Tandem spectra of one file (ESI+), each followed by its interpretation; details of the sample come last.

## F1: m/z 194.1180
ABUNDANT (above 30% of base peak): 194.1175 [C11H16NO2+ (precursor)] / 135.0805 [C9H11O+ loss of C2H5NO] / 135.0440 [C8H7O2+ loss of C3H9N] / 120.0809 [C8H10N+ loss of C3H6O2] / 89.0598
LESS ABUNDANT (10-30%): 177.0910 [C11H13O2+ loss of NH3] / 159.0807 [C11H11O+ loss of H2O + NH3] / 149.0962 [C10H13O+ loss of CH3NO] / 149.0123 / 140.0414 / 138.0662 / 137.0960 [C9H13O+ loss of C2H3NO] / 135.1167 [C10H15+ loss of CHNO2] / 133.1012 [C10H13+ loss of CH3NO2] / 133.0860 / 131.0856 [C10H11+ loss of CH5NO2] / 131.0359 / 121.1012 [C9H13+ loss of C2H3NO2] / 109.0649 [C7H9O+ loss of C4H7NO] / 107.0855 [C8H11+ loss of C3H5NO2] / 105.0700 [C8H9+ loss of C3H7NO2] / 99.0442 [C5H7O2+ loss of C6H9N] / 97.0648 [C6H9O+ loss of C5H7NO] / 93.0700 [C7H9+] / 91.0543 [C7H7+] / 69.0338 [C4H5O+] / 58.0657 [C3H8N+]
LOW ABUNDANCE (below 10%): 59.0497 [C3H7O+]
What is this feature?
Likely formula C11H15NO2 ([M+H]+, ion C11H16NO2+). Confidence 0.92. RT = 1.9 min.
Ranked candidates for C11H15NO2 [M+H]+: Ethyl L-phenylalanate, CCOC(=O)C(N)Cc1ccccc1: 0.16 | 3-amino-2-methyl-4-phenylbutanoic acid, CC(C(=O)O)C(N)Cc1ccccc1: 0.06 | something else: 0.78

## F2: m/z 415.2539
ABUNDANT (above 30% of base peak): 133.0860 [C6H13O3+] / 89.0598 [C4H9O2+]
LESS ABUNDANT (10-30%): 177.1123 [C8H17O4+] / 103.0391
LOW ABUNDANCE (below 10%): 147.0653 / 134.0893 / 131.0704 [C6H11O3+] / 103.0753 / 90.0631 / 87.0442 [C4H7O2+]
Best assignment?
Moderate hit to Nonaethylene glycol, OCCOCCOCCOCCOCCOCCOCCOCCOCCO; C18H38O10 as [M+H]+. The formula is firmer than the structure. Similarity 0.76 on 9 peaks. RT = 1.9 min

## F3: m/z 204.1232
ABUNDANT (above 30% of base peak): 187.0966 [C9H15O4+ loss of NH3] / 169.0860 [C9H13O3+ loss of H2O + NH3] / 151.0755 [C9H11O2+ loss of 2 H2O + NH3] / 141.0910 [C8H13O2+ loss of CH5NO2] / 123.0805 [C8H11O+ loss of CH7NO3]
LESS ABUNDANT (10-30%): 188.0999 / 95.0856 [C7H11+] / 81.0701 [C6H9+]
LOW ABUNDANCE (below 10%): 170.0896 / 152.0788 / 142.0946 / 138.0551 / 126.0550 / 124.0839 / 105.0700 [C8H9+ loss of CH9NO4] / 101.0235 / 79.0544 [C6H7+]
What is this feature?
Composition C9H18NO4+; not identified further. Confidence 1.00. RT = 1.9 min

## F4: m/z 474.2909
ABUNDANT (above 30% of base peak): 133.0860 [C6H13O3+] / 103.0391 [C4H7O3+] / 89.0598 [C4H9O2+]
LESS ABUNDANT (10-30%): 474.2910 [C20H44NO11+ (precursor)] / 429.2333 [C18H37O11+ loss of C2H7N] / 177.1123 [C8H17O4+] / 147.0653 [C6H11O4+] / 131.0703 [C6H11O3+] / 87.0442 [C4H7O2+]
LOW ABUNDANCE (below 10%): 430.2368 / 411.2239 / 383.2279 / 235.1179 [C10H19O6+] / 221.1382 [C10H21O5+] / 207.1232 [C9H19O5+] / 191.0912 [C8H15O5+] / 175.0965 [C8H15O4+] / 163.0964 / 134.0894 / 121.0860 / 119.0710 / 104.0425 / 103.0752 / 90.0630 / 59.0497
Best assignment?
Likely formula C20H40O11 ([M+NH4]+, ion C20H44NO11+). Confidence 0.98. RT = 1.9 min.
Ranked candidates for C20H40O11 [M+NH4]+: CCOC(=O)COCCOCCOCCOCCOCCOCCOCCOCCO (in silico): 0.19 | something else: 0.81

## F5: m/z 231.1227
ABUNDANT (above 30% of base peak): 231.1229 [C11H19O5+ (precursor)] / 213.1123 [C11H17O4+ loss of H2O] / 175.0967 [C8H15O4+ loss of C3H4O] / 157.0862 [C8H13O3+ loss of C3H6O2] / 111.0806 [C7H11O+] / 83.0858 [C6H11+]
LESS ABUNDANT (10-30%): 139.0754 [C8H11O2+ loss of C3H8O3] / 129.0911 [C7H13O2+] / 121.1013 [C9H13+] / 69.0703 [C5H9+] / 57.0340 [C3H5O+] / 55.0548 [C4H7+]
LOW ABUNDANCE (below 10%): 214.1157 / 195.1015 / 184.1698 / 176.1000 / 167.1069 [C10H15O2+ loss of CH2O2 + H2O] / 149.0962 [C10H13O+ loss of CH6O4] / 131.0857 / 121.0649 / 112.0839 / 107.0856 / 99.0442 [C5H7O2+] / 95.0857 [C7H11+] / 93.0700 [C7H9+] / 84.0891 / 79.0545 [C6H7+] / 67.0547
Which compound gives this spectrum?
Likely formula C11H18O5 ([M+H]+, ion C11H19O5+). Confidence 0.89. RT = 2.0 min.
Ranked candidates for C11H18O5 [M+H]+: 8-(oxiran-2-ylmethoxy)-8-oxooctanoic acid, O=C(O)CCCCCCC(=O)OCC1CO1: 0.28 | something else: 0.72

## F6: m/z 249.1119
ABUNDANT (above 30% of base peak): 249.1122 [C14H17O4+ (precursor)]
LESS ABUNDANT (10-30%): 204.0782 / 189.0910 [C12H13O2+ loss of C2H4O2] / 187.0754 [C12H11O2+ loss of C2H6O2] / 159.0806 [C11H11O+ loss of C3H6O3] / 131.0856 [C10H11+]
LOW ABUNDANCE (below 10%): 231.1229 / 231.1014 [C14H15O3+ loss of H2O] / 221.1173 [C13H17O3+ loss of CO] / 216.0785 / 213.1121 / 199.0751 [C13H11O2+ loss of CH6O2] / 188.0791 / 175.0965 / 173.0599 [C11H9O2+ loss of C3H8O2] / 171.0805 [C12H11O+ loss of C2H6O3] / 170.0724 / 161.0962 [C11H13O+ loss of C3H4O3] / 160.0840 / 157.0855 [C8H13O3+ loss of C6H4O] / 157.0651 [C11H9O+ loss of C3H8O3] / 145.0650 [C10H9O+] / 143.0856 [C11H11+] / 141.0698 [C11H9+] / 129.0700 [C10H9+] / 128.0621 / 111.0805 [C7H11O+] / 83.0857 [C6H11+]
Which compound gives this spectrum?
Composition C14H17O4+; not identified further. Confidence 1.00. RT = 2.0 min

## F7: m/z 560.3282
ABUNDANT (above 30% of base peak): 133.0860 [C6H13O3+] / 99.0441 [C5H7O2+] / 89.0598 [C4H9O2+] / 87.0442 [C4H7O2+]
LESS ABUNDANT (10-30%): 155.0704 [C8H11O3+] / 111.0441 [C6H7O2+] / 69.0339 [C4H5O+]
LOW ABUNDANCE (below 10%): 543.3022 [C24H47O13+ loss of NH3] / 387.1332 / 305.1586 [C14H25O7+] / 261.1333 / 243.1226 / 231.0540 / 199.0965 / 181.0497 [C9H9O4+] / 177.1123 [C8H17O4+] / 175.0966 / 173.0810 [C8H13O4+] / 151.0967 / 137.0598 [C8H9O2+] / 134.0893 / 131.0704 [C6H11O3+] / 129.0547 [C6H9O3+] / 125.0597 [C7H9O2+] / 95.0492 / 90.0632 / 83.0494 [C5H7O+] / 73.0287 [C3H5O2+]
Which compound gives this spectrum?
Likely formula C24H46O13 ([M+NH4]+, ion C24H50NO13+). Confidence 0.98. RT = 2.0 min

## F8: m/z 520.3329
ABUNDANT (above 30% of base peak): 133.0860 [C6H13O3+ (*CCOCCOCCO)] / 89.0598 [C4H9O2+ (*CCOCCO)]
LESS ABUNDANT (10-30%): 177.1122 [C8H17O4+ (*CCOCCOCCOCCO)]
LOW ABUNDANCE (below 10%): 503.3065 [C22H47O12+ loss of NH3] / 221.1387 [C10H21O5+ (*CCOCCOCCOCCOCCO)] / 134.0892 / 131.0704 [C6H11O3+] / 90.0631 / 87.0442 [C4H7O2+]
What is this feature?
[M+NH4]+, C22H46O12, OCCOCCOCCOCCOCCOCCOCCOCCOCCOCCOCCO, undecaethylene glycol [level 2]. Compound class: Organic oxygen compounds / Organooxygen compounds. RT = 2.0 min

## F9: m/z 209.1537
ABUNDANT (above 30% of base peak): 209.1530 [C13H21O2+ (precursor)] / 151.1118 [C10H15O+ loss of C3H6O] / 133.1012 [C10H13+ loss of C3H8O2] / 125.0961 [C8H13O+ loss of C5H8O] / 123.0805 [C8H11O+ loss of C5H10O] / 99.0441 [C5H7O2+] / 71.0495 [C4H7O+]
LESS ABUNDANT (10-30%): 191.1415 / 173.1327 [C13H17+ loss of 2 H2O] / 163.1482 [C12H19+ loss of CH2O2] / 153.0911 [C9H13O2+ loss of C4H8] / 149.1325 [C11H17+ loss of C2H4O2] / 139.1118 [C9H15O+ loss of C4H6O] / 135.0806 [C9H11O+ loss of C4H10O] / 131.0855 [C10H11+ loss of C3H10O2] / 123.1167 [C9H15+ loss of C4H6O2] / 121.1012 [C9H13+ loss of C4H8O2] / 111.0805 [C7H11O+ loss of C6H10O] / 109.1012 [C8H13+] / 109.0649 [C7H9O+] / 107.0856 [C8H11+] / 105.0699 [C8H9+] / 99.0805 [C6H11O+] / 95.0856 [C7H11+] / 93.0700 [C7H9+] / 85.0649 [C5H9O+] / 81.0701 [C6H9+] / 69.0339 [C4H5O+]
What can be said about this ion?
Composition C13H21O2+; not identified further. Confidence 1.00. RT = 2.0 min

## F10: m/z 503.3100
ABUNDANT (above 30% of base peak): 133.0859 [C6H13O3+] / 103.0390 / 89.0598 [C4H9O2+]
LESS ABUNDANT (10-30%): 177.1122 [C8H17O4+] / 87.0442 [C4H7O2+]
LOW ABUNDANCE (below 10%): 147.0652 / 134.0893 / 131.0702 [C6H11O3+] / 103.0754 / 90.0631 / 59.0497
Best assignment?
Level 3: C22H46O12 | [M+H]+ | undecaethylene glycol or isomer | OCCOCCOCCOCCOCCOCCOCCOCCOCCOCCOCCO. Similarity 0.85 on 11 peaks. RT = 2.0 min

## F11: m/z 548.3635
ABUNDANT (above 30% of base peak): 133.0860 [C6H13O3+] / 89.0598 [C4H9O2+]
LESS ABUNDANT (10-30%): 177.1122 [C8H17O4+]
LOW ABUNDANCE (below 10%): 548.3627 [C24H54NO12+ (precursor)] / 503.3064 [C22H47O12+ loss of C2H7N] / 387.1333 / 249.0640 / 231.0541 / 221.1386 / 178.1158 / 175.0966 / 134.0892 / 131.0703 [C6H11O3+] / 103.0391 / 90.0631 / 87.0442 [C4H7O2+]
What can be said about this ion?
Likely formula C24H50O12 ([M+NH4]+, ion C24H54NO12+). Class: Organooxygen compounds. Confidence 0.94. RT = 2.0 min.
Ranked candidates for C24H50O12 [M+NH4]+: CCOCCOCCOCCOCCOCCOCCOCCOCCOCCOCCOCCO (in silico): 0.13 | something else: 0.87

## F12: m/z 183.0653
ABUNDANT (above 30% of base peak): 155.0703 [C8H11O3+ loss of CO] / 123.0440 [C7H7O2+ loss of C2H4O2] / 95.0492 [C6H7O+ loss of C3H4O3]
LESS ABUNDANT (10-30%): 183.0653 [C9H11O4+ (precursor)] / 140.0468
LOW ABUNDANCE (below 10%): 165.0912 / 156.0737 / 137.0960 / 131.9743 / 125.0961 / 125.0597 / 124.0474 / 123.0800 / 113.9637 / 97.1012 / 96.0525 / 95.0855 / 67.0546
What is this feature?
Likely formula C9H10O4 ([M+H]+, ion C9H11O4+). Confidence 0.97. RT = 2.0 min.
Ranked candidates for C9H10O4 [M+H]+: Syringaldehyde, COc1cc(C=O)cc(OC)c1O: 0.29 | 5-hydroxy-2,4-dimethoxybenzaldehyde, COc1cc(OC)c(C=O)cc1O: 0.03 | 4-hydroxy-2,5-dimethoxybenzaldehyde, COc1cc(C=O)c(OC)cc1O: 0.03 | something else: 0.65

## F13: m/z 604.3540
ABUNDANT (above 30% of base peak): 133.0859 [C6H13O3+] / 99.0441 [C5H7O2+] / 89.0598 [C4H9O2+] / 87.0442 [C4H7O2+]
LESS ABUNDANT (10-30%): 177.1122 [C8H17O4+] / 155.0703 [C8H11O3+] / 111.0441 [C6H7O2+] / 69.0339 [C4H5O+]
LOW ABUNDANCE (below 10%): 587.3268 [C26H51O14+ loss of NH3] / 305.1588 / 287.1485 / 261.1327 / 243.1226 / 199.0962 [C10H15O4+] / 195.1227 / 175.0966 / 173.0808 [C8H13O4+] / 151.0966 / 137.0597 / 134.0893 / 131.0703 [C6H11O3+] / 129.0547 [C6H9O3+] / 125.0597 [C7H9O2+] / 107.0704 / 95.0491 / 90.0631 / 83.0493 [C5H7O+] / 73.0287 [C3H5O2+]
Annotation?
Likely formula C26H50O14 ([M+NH4]+, ion C26H54NO14+). Confidence 0.96. RT = 2.1 min

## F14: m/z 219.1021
ABUNDANT (above 30% of base peak): 219.1017 [C13H15O3+ (precursor)] / 189.0911 [C12H13O2+ loss of CH2O]
LESS ABUNDANT (10-30%): 201.0913 [C13H13O2+ loss of H2O] / 190.0943 / 183.1018 / 175.0752 [C11H11O2+ loss of C2H4O] / 174.0678 / 159.0806 [C11H11O+ loss of C2H4O2] / 157.0648 [C11H9O+ loss of C2H6O2] / 131.0856 [C10H11+ loss of C3H4O3]
LOW ABUNDANCE (below 10%): 202.0953 / 201.1113 / 191.1070 [C12H15O2+ loss of CO] / 186.0681 / 185.1172 / 173.0955 [C12H13O+ loss of CH2O2] / 173.0119 / 169.0647 [C12H9O+ loss of CH6O2] / 165.0914 [C10H13O2+ loss of C3H2O] / 158.0728 / 141.0697 [C11H9+ loss of C2H6O3] / 137.0959 [C9H13O+ loss of C4H2O2] / 129.0699 [C10H9+ loss of C3H6O3] / 121.1010 [C9H13+ loss of C4H2O3] / 119.0855 [C9H11+] / 99.0443 [C5H7O2+] / 95.0856 [C7H11+] / 87.0442 [C4H7O2+]
What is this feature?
Composition C13H15O3+; not identified further. Confidence 1.00. RT = 2.1 min

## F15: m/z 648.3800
ABUNDANT (above 30% of base peak): 133.0859 [C6H13O3+] / 99.0441 [C5H7O2+] / 89.0598 [C4H9O2+] / 87.0442 [C4H7O2+]
LESS ABUNDANT (10-30%): 177.1122 [C8H17O4+] / 155.0703 [C8H11O3+] / 111.0441 [C6H7O2+] / 69.0339 [C4H5O+]
LOW ABUNDANCE (below 10%): 447.3473 / 305.1590 / 261.1335 / 199.0966 / 175.0967 / 173.0809 [C8H13O4+] / 151.0966 / 137.0598 [C8H9O2+] / 134.0892 / 131.0703 [C6H11O3+] / 129.0545 / 125.0597 [C7H9O2+] / 117.0911 / 113.0597 / 107.0702 / 95.0492 [C6H7O+] / 90.0630 / 83.0493 [C5H7O+] / 73.0651 / 73.0287 [C3H5O2+]
What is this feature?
Likely formula C28H54O15 ([M+NH4]+, ion C28H58NO15+). Confidence 0.96. RT = 2.1 min.
Ranked candidates for C28H54O15 [M+NH4]+: OCCOCCOCCOCCOCCOCCOC1COC2C(OCCOCCOCCOCCOCCO)COC12 (in silico): 0.14 | something else: 0.86

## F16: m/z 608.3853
ABUNDANT (above 30% of base peak): 133.0859 [C6H13O3+] / 89.0598 [C4H9O2+]
LESS ABUNDANT (10-30%): 177.1122 [C8H17O4+] / 87.0442 [C4H7O2+]
LOW ABUNDANCE (below 10%): 221.1384 [C10H21O5+] / 175.0967 / 134.0892 / 131.0703 / 90.0631
What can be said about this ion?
Level 3: C26H54O14 | [M+NH4]+ | HO-PEG13-OH or isomer | OCCOCCOCCOCCOCCOCCOCCOCCOCCOCCOCCOCCOCCO. RT = 2.1 min

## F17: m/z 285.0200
ABUNDANT (above 30% of base peak): 156.0114 [C6H6NO2S+] / 108.0444 [C6H6NO+]
LESS ABUNDANT (10-30%): 285.0204 [C10H10ClN4O2S+ (precursor)] / 92.0495 [C6H6N+]
LOW ABUNDANCE (below 10%): 157.0151 / 141.0910 / 130.0167 [C4H5ClN3+] / 109.0479 / 68.0499 [C4H6N+]
Annotation?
[M+H]+ of Sulfachloropyridazine (C10H9ClN4O2S); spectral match. Nc1ccc(S(=O)(=O)Nc2ccc(Cl)nn2)cc1 Alternative with the same formula: Sulfaclozine (Nc1ccc(S(=O)(=O)Nc2cncc(Cl)n2)cc1). Compound class: Benzenoids / Benzene and substituted derivatives. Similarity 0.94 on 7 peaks. RT = 2.1 min

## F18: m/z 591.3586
ABUNDANT (above 30% of base peak): 133.0860 [C6H13O3+] / 89.0598 [C4H9O2+]
LESS ABUNDANT (10-30%): 177.1122 [C8H17O4+] / 103.0390 / 87.0442 [C4H7O2+]
LOW ABUNDANCE (below 10%): 175.0966 [C8H15O4+] / 147.0653 / 134.0894 / 131.0704 [C6H11O3+] / 90.0631 / 73.0652
What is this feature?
[M+H]+ of C26H54O14. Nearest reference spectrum HO-PEG13-OH, OCCOCCOCCOCCOCCOCCOCCOCCOCCOCCOCCOCCOCCO; the fit is partial, so an isomer is as likely. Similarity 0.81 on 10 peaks. RT = 2.1 min

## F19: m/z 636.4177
ABUNDANT (above 30% of base peak): 133.0860 [C6H13O3+] / 89.0598 [C4H9O2+]
LESS ABUNDANT (10-30%): 177.1123 [C8H17O4+] / 87.0442 [C4H7O2+]
LOW ABUNDANCE (below 10%): 447.3471 / 175.0966 / 134.0894 / 131.0703 / 103.0391 / 90.0631 / 73.0652
What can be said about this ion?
Likely formula C28H58O14 ([M+NH4]+, ion C28H62NO14+). Class: Organooxygen compounds. Confidence 0.94. RT = 2.1 min.
Ranked candidates for C28H58O14 [M+NH4]+: CCOCCOCCOCCOCCOCCOCCOCCOCCOCCOCCOCCOCCOCCO: 0.19 | OCCOCCOCCOCCOCCOCCOCCCCOCCOCCOCCOCCOCCOCCO (in silico): 0.13 | something else: 0.68

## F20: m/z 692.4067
ABUNDANT (above 30% of base peak): 133.0860 [C6H13O3+] / 89.0598 [C4H9O2+] / 87.0442 [C4H7O2+]
LESS ABUNDANT (10-30%): 177.1123 [C8H17O4+] / 155.0704 [C8H11O3+] / 111.0441 [C6H7O2+] / 99.0441 [C5H7O2+] / 69.0339 [C4H5O+]
LOW ABUNDANCE (below 10%): 305.1593 / 243.1225 / 199.0962 / 175.0966 / 173.0811 [C8H13O4+] / 137.0598 / 134.0893 / 131.0704 [C6H11O3+] / 129.0548 / 125.0598 [C7H9O2+] / 117.0911 / 113.0598 / 107.0702 / 95.0492 / 90.0631 / 83.0493 [C5H7O+] / 73.0651 / 73.0287 [C3H5O2+]
Annotation?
Likely formula C30H58O16 ([M+NH4]+, ion C30H62NO16+). Confidence 0.98. RT = 2.1 min

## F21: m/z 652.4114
ABUNDANT (above 30% of base peak): 133.0860 [C6H13O3+] / 89.0598 [C4H9O2+]
LESS ABUNDANT (10-30%): 177.1123 [C8H17O4+] / 87.0442 [C4H7O2+]
LOW ABUNDANCE (below 10%): 175.0966 [C8H15O4+] / 134.0893 / 131.0703 [C6H11O3+] / 90.0632 / 73.0652 [C4H9O+]
What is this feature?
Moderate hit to HO-PEG14-OH, OCCOCCOCCOCCOCCOCCOCCOCCOCCOCCOCCOCCOCCOCCO; C28H58O15 as [M+NH4]+. The formula is firmer than the structure. RT = 2.2 min

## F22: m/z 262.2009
ABUNDANT (above 30% of base peak): 227.1643 [C13H23O3+ loss of H2O + NH3] / 209.1537 [C13H21O2+ loss of 2 H2O + NH3] / 151.1118 [C10H15O+] / 127.1117 [C8H15O+] / 109.1012 [C8H13+]
LESS ABUNDANT (10-30%): 228.1677 / 227.1311 / 210.1571 / 191.1431 [C13H19O+ loss of H9NO3] / 173.1326 [C13H17+ loss of H11NO4] / 133.1012 [C10H13+] / 125.0961 [C8H13O+] / 123.0804 [C8H11O+] / 99.0441 [C5H7O2+] / 85.0649 [C5H9O+] / 71.0495 [C4H7O+]
LOW ABUNDANCE (below 10%): 245.1381 / 189.1123 [C9H17O4+ loss of C4H11N] / 188.1281 [C9H18NO3+ loss of C4H10O] / 169.1224 [C10H17O2+ loss of C3H11NO2] / 167.1432 [C11H19O+ loss of C2H9NO3] / 153.0911 / 149.1326 [C11H17+] / 127.0754 [C7H11O2+] / 121.1012 [C9H13+] / 107.0856 [C8H11+] / 99.0805 [C6H11O+] / 97.1013 [C7H13+]
What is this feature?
Likely formula C13H24O4 ([M+NH4]+, ion C13H28NO4+). Confidence 0.98. RT = 2.2 min.
Ranked candidates for C13H24O4 [M+NH4]+: CC(=O)CCC(O)C1(C)CCC(C(C)(C)O)O1: 0.11 | something else: 0.89

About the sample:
Sample origin: Homo sapiens
Instrument: Q Exactive
Material: feces
Time: day 5
Extract: ethanol-water (9:1)
Method: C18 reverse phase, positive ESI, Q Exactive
